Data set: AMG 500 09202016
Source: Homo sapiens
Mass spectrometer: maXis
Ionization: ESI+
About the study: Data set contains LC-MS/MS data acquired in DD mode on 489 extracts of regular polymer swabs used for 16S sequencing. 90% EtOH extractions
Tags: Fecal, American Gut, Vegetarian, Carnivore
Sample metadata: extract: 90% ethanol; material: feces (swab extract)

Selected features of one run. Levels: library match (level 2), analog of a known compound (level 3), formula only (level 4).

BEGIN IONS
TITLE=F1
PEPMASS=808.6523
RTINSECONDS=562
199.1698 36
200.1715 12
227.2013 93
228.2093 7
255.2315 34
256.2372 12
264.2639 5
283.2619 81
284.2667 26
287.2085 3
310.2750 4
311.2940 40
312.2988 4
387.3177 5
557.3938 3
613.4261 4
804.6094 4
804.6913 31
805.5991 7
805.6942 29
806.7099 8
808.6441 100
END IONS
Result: No annotation.

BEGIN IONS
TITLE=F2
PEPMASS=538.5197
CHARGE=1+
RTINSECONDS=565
252.2678 7 C17H34N+
264.2690 100
265.2709 17
282.2790 13 C18H36NO+
490.4973 5 C33H64NO+ loss of CH4O2
502.4989 6
520.5103 30
521.5161 6
END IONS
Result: Level 3: Cer 18:1;O2/16:0 | C34H67NO3 | [M+H]+. Double-bond positions are not determined.

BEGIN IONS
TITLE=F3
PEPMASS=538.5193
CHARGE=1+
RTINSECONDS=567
252.2679 9 C17H34N+
264.2679 100 C18H34N+
265.2716 14
282.2793 16
490.5002 3
502.4967 6 C34H64NO+ loss of 2 H2O
520.5076 32 C34H66NO2+ loss of H2O
521.5131 10
END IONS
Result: ceramide; Cer 18:1;O2/16:0; C34H67NO3; [M+H]+.

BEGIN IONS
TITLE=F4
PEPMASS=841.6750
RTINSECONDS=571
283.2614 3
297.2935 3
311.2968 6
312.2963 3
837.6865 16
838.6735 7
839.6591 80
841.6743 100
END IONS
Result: Unassigned.

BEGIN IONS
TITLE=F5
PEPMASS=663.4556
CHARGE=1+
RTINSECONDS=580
147.1151 5
251.0476 8
307.1112 6
327.0781 29
328.0861 5
383.1417 29
384.1429 6
439.2056 52
440.2079 10
495.2650 55 C30H40O4P+
496.2639 11
551.3286 32
552.3293 12
607.3919 87
608.3940 38
663.4567 100 C42H64O4P+ precursor
END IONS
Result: Neutral formula C42H63O4P ([M+H]+); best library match Tris(2,4-di-tert-butylphenyl)phosphate, SMILES CC(C)(C)c1ccc(OP(=O)(Oc2ccc(C(C)(C)C)cc2C(C)(C)C)Oc2ccc(C(C)(C)C)cc2C(C)(C)C)c(C(C)(C)C)c1. Compound class: Organic acids and derivatives / Organic phosphoric acids and derivatives.
